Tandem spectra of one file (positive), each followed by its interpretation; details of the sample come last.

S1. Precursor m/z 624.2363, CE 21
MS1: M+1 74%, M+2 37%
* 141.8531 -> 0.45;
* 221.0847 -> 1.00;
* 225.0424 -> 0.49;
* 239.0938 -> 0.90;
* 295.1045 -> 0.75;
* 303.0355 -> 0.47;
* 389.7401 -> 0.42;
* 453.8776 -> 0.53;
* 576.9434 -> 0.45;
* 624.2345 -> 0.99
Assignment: Unassigned. RT = 2.2 min

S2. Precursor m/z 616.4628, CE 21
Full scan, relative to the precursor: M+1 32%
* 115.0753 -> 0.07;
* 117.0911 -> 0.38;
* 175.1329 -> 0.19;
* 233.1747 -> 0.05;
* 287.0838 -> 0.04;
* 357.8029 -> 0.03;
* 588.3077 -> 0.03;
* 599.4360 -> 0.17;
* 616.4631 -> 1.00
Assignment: PPG (10), CC(O)COC(C)COC(C)COC(C)COC(C)COC(C)COC(C)COC(C)COC(C)COC(C)CO or a close isomer (C30H62O11, [M+NH4]+). Class: Organooxygen compounds. RT = 2.2 min.
Structure candidates for C30H62O11 [M+NH4]+, most likely first: PPG (10), CC(O)COC(C)COC(C)COC(C)COC(C)COC(C)COC(C)COC(C)COC(C)COC(C)CO (0.46); CC(O)COC(C)COC(C)COC(C)COC(C)COCC(C)OCC(C)OCC(C)OCC(C)OCC(C)O (0.10); not listed (0.44)
Peak assignments: 115.0753 C6H11O2+; 117.0911 C6H13O2+; 175.1329 C9H19O3+; 233.1747 C12H25O4+; 599.4360 C30H63O11+ (NH3 lost); 616.4631 C30H66NO11+ precursor

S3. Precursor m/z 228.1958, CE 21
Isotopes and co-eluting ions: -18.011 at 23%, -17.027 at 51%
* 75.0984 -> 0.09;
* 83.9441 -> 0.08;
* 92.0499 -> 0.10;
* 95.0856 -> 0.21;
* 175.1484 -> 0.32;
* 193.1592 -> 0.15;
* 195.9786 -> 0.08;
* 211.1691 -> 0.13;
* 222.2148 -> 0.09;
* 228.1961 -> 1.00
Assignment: Composition C13H26NO2+; not identified further. RT = 2.5 min.
Peak assignments: 92.0499 C6H6N+ (C7H20O2 lost); 95.0856 C7H11+ (C6H15NO2 lost); 175.1484 C13H19+ (2 H2O + NH3 lost); 193.1592 C13H21O+ (H2O + NH3 lost); 211.1691 C13H23O2+ (NH3 lost); 228.1961 C13H26NO2+ precursor

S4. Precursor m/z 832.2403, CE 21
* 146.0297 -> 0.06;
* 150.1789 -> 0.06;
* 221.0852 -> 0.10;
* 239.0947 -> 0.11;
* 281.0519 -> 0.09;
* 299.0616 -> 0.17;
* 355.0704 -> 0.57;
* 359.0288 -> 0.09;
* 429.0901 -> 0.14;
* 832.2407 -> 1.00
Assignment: Unassigned. RT = 2.7 min

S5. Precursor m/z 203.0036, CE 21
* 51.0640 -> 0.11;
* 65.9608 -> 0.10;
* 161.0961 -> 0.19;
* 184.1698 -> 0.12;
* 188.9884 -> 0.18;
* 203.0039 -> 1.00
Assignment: No annotation. RT = 2.8 min

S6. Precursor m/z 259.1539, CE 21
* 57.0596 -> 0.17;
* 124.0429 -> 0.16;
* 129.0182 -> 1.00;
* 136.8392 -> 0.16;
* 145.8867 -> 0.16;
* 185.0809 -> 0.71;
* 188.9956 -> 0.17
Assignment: Composition C13H23O5+; not identified further. Possibly formed in the source. RT = 3.2 min.
Peak assignments: 129.0182 C5H5O4+ (C8H18O lost); 185.0809 C9H13O4+ (C4H10O lost)

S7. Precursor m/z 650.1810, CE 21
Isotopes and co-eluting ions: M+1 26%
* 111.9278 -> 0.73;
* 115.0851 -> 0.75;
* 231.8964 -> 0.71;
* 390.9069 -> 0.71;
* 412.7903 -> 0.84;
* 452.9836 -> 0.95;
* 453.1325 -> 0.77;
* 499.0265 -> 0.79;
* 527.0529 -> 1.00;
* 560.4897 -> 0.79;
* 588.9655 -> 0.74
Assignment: Unknown. RT = 3.4 min

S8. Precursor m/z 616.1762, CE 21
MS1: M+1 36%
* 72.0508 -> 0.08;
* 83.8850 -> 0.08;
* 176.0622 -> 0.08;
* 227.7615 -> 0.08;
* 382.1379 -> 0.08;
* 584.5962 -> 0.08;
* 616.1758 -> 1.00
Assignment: Not annotated. RT = 3.4 min

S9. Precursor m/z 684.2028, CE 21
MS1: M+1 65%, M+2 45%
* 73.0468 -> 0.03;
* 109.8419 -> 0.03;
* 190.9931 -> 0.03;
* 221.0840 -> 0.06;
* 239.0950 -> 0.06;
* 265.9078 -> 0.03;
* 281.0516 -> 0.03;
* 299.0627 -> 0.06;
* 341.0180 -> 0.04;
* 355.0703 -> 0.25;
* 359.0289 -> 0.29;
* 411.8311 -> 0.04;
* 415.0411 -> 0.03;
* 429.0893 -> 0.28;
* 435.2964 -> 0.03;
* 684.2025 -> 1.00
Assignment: No annotation. RT = 3.4 min

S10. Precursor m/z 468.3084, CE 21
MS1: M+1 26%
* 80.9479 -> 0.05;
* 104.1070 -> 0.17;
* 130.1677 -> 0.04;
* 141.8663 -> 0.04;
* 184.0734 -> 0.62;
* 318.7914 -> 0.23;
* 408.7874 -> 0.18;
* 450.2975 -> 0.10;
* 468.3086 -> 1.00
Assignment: Level 3: LPC 14:0 | C22H46NO7P | [M+H]+. RT = 3.5 min.
Peak assignments: 104.1070 C5H14NO+; 184.0734 C5H15NO4P+; 450.2975 C22H45NO6P+ (H2O lost); 468.3086 C22H47NO7P+ precursor

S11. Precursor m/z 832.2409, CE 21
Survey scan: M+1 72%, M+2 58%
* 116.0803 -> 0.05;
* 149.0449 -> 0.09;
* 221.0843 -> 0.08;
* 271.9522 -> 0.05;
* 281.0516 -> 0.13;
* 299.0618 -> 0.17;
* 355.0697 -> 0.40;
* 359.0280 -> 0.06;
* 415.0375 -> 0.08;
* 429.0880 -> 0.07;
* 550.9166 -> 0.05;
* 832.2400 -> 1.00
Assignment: Not annotated. RT = 3.6 min

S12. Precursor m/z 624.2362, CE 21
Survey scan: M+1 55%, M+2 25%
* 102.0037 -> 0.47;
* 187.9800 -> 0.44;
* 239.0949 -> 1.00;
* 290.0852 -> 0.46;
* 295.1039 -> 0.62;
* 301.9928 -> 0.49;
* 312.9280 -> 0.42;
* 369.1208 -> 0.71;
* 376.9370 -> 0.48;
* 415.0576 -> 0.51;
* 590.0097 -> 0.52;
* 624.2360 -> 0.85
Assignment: No annotation. RT = 3.8 min

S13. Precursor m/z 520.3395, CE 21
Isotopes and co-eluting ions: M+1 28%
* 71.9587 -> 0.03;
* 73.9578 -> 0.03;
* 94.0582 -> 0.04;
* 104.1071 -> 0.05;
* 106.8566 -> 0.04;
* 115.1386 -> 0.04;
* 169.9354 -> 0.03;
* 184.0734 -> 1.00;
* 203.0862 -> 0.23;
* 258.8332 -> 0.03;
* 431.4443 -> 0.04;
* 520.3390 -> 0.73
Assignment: [M+H]+ of LPC 18:2, C26H50NO7P (rule-based lipid annotation). RT = 4.3 min.
Peak assignments: 104.1071 C5H14NO+; 184.0734 C5H15NO4P+; 203.0862 C16H11+; 520.3390 C26H51NO7P+ precursor

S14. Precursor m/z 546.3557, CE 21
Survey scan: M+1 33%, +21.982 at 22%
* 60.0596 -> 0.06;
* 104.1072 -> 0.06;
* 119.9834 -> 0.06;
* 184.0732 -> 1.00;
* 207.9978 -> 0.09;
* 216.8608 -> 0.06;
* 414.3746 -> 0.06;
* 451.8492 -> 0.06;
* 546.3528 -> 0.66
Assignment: Fragments are those of a lysophosphatidylcholine. Mass fits LPC 20:3, C28H52NO7P, as [M+H]+. RT = 4.4 min.
Peak assignments: 104.1072 C5H14NO+; 184.0732 C5H15NO4P+; 546.3528 C28H53NO7P+ precursor

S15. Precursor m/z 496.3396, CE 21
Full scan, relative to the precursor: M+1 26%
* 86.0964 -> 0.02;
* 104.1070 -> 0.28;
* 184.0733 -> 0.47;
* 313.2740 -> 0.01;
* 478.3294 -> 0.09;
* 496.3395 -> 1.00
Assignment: LPC 16:0, C24H50NO7P, [M+H]+; lysophosphatidylcholine by its class-specific fragments. RT = 4.5 min.
Peak assignments: 104.1070 C5H14NO+; 184.0733 C5H15NO4P+; 478.3294 C24H49NO6P+ (H2O lost); 496.3395 C24H51NO7P+ precursor

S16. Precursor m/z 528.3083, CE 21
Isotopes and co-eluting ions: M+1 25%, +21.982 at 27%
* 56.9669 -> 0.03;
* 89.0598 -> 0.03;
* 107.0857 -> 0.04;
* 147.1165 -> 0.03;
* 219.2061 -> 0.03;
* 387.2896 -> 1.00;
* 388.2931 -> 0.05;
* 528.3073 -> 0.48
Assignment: LPE 22:5, C27H46NO7P, [M+H]+; lysophosphatidylethanolamine by its class-specific fragments. RT = 4.6 min.
Peak assignments: 387.2896 C25H39O3+ (C2H8NO4P lost); 528.3073 C27H47NO7P+ precursor

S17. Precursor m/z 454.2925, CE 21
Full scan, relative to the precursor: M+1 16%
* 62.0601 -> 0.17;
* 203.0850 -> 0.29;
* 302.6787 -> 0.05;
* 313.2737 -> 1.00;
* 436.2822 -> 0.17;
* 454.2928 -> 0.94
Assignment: Lipid: LPE 16:0 (C21H44NO7P, [M+H]+). RT = 4.6 min.
Peak assignments: 62.0601 C2H8NO+; 313.2737 C19H37O3+ (C2H8NO4P lost); 436.2822 C21H43NO6P+ (H2O lost); 454.2928 C21H45NO7P+ precursor

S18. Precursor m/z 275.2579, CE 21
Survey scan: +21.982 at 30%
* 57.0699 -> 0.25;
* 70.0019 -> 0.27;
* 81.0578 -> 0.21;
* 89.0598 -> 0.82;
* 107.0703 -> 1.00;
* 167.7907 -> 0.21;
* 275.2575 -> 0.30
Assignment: Likely formula C16H34O3 ([M+H]+, ion C16H35O3+). RT = 4.6 min.
Structure candidates for C16H34O3 [M+H]+, most likely first: 2-(2-dodecoxyethoxy)ethanol, CCCCCCCCCCCCOCCOCCO (0.48); not listed (0.52)
Peak assignments: 57.0699 C4H9+; 107.0703 C4H11O3+ (C12H24 lost); 275.2575 C16H35O3+ precursor

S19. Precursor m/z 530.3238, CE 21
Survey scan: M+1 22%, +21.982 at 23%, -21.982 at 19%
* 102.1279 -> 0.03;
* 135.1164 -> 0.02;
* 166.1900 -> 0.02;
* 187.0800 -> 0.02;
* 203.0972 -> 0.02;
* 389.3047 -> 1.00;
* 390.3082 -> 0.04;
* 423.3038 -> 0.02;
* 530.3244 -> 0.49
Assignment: Lipid: LPE 22:4 (C27H48NO7P, [M+H]+). RT = 4.7 min.
Peak assignments: 389.3047 C25H41O3+ (C2H8NO4P lost); 530.3244 C27H49NO7P+ precursor

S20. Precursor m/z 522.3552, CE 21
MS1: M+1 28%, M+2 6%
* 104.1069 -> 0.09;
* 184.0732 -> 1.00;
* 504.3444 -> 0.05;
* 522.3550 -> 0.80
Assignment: Composition C26H53NO7P+; not identified further. Class: Glycerophospholipids. RT = 4.7 min.
Peak assignments: 104.1069 C5H14NO+; 184.0732 C5H15NO4P+; 504.3444 C26H51NO6P+ (H2O lost); 522.3550 C26H53NO7P+ precursor

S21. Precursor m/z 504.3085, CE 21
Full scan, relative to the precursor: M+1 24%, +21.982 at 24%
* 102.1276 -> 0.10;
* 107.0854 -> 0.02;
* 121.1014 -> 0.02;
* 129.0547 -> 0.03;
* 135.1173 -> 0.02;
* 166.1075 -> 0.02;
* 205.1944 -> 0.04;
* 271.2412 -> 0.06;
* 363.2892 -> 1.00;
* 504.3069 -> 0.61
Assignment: Lipid: LPE 20:3 (C25H46NO7P, [M+H]+). RT = 4.7 min.
Peak assignments: 102.1276 C6H16N+; 271.2412 C20H31+; 363.2892 C23H39O3+ (C2H8NO4P lost); 504.3069 C25H47NO7P+ precursor

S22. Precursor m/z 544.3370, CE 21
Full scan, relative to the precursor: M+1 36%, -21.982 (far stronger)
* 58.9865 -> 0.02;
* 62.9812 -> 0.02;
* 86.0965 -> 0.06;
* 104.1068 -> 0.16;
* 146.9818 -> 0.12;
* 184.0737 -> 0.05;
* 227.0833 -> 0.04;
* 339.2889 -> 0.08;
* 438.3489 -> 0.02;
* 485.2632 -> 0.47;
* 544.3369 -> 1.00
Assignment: Level 3: C26H52NO7P | [M+Na]+ | LPC 18:1 or isomer. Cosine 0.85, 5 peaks. RT = 4.7 min.
Peak assignments: 86.0965 C5H12N+; 104.1068 C5H14NO+; 146.9818 C2H5NaO4P+; 339.2889 C21H39O3+; 485.2632 C23H43NaO7P+ (C3H9N lost); 544.3369 C26H52NNaO7P+ precursor

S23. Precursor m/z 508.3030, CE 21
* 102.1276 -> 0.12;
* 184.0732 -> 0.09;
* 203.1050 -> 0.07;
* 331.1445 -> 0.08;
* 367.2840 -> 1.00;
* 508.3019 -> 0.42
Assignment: Composition C24H47NO8P+; not identified further. RT = 4.7 min.
Peak assignments: 102.1276 C6H16N+; 184.0732 C5H15NO4P+; 367.2840 C22H39O4+ (C2H8NO4P lost); 508.3019 C24H47NO8P+ precursor

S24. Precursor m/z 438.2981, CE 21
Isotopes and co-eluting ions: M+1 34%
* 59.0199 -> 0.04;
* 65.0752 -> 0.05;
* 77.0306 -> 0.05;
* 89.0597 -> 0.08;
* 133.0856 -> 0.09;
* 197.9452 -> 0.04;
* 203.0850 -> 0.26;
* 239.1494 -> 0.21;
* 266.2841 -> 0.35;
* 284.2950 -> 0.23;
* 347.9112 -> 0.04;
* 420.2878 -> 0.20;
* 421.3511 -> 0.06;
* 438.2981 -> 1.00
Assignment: [M+H]+ of LPE O-16:1, C21H44NO6P. RT = 4.8 min.
Peak assignments: 266.2841 C18H36N+ (C3H9O6P lost); 284.2950 C18H38NO+ (C3H7O5P lost); 420.2878 C21H43NO5P+ (H2O lost); 438.2981 C21H45NO6P+ precursor

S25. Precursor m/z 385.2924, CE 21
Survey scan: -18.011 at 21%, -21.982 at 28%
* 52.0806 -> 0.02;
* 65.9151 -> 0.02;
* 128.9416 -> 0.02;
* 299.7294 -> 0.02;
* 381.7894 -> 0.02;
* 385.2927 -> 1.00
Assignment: Unknown. RT = 4.8 min

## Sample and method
Species: Homo sapiens; human cytomegalovirus
Acquired on: Thermo Orbitrap Exploris 240
Treatment: HCMV infection with vehicle (water)
Time: 72 hours post infection
Strain: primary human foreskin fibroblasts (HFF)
Method: positive mode, reversed phase C18
Material: cultured primary fibroblast cells
Sample metadata: dna synthesis inhibtor: H20 Time
Data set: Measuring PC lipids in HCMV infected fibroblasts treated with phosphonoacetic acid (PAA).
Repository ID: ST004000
